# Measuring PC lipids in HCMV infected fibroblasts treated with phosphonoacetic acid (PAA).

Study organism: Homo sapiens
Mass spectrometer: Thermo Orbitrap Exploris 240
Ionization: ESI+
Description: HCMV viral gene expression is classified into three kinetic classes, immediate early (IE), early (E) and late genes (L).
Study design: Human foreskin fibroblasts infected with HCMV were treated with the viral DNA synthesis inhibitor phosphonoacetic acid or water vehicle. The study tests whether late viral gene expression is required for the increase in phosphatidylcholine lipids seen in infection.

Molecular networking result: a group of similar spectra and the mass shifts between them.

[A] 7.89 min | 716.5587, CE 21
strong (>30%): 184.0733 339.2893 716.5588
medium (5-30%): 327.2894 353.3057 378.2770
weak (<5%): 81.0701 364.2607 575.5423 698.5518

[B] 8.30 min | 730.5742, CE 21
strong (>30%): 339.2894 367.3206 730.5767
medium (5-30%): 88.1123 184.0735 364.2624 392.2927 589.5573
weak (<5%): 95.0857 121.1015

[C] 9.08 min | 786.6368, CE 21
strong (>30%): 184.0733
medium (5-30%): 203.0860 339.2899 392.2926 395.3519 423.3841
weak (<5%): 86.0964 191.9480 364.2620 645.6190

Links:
A to B: +14.0155, +CH2
B to C: +56.0626, +C4H8

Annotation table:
A: Level 3: PC O-32:2 | C40H78NO7P | [M+H]+.
B: Main product ions: 392.2927 C20H43NO4P+, 367.3206 C23H43O3+, 364.2624 C25H34NO+, 339.2894 C21H39O3+, 184.0735 C5H15NO4P+, 88.1123 C5H14N+. Composition C41H81NO7P+; not identified further. Likely class: Glycerophospholipids. (p = 0.99)
C: Composition C45H89NO7P+; not identified further. Likely class: Glycerophospholipids.
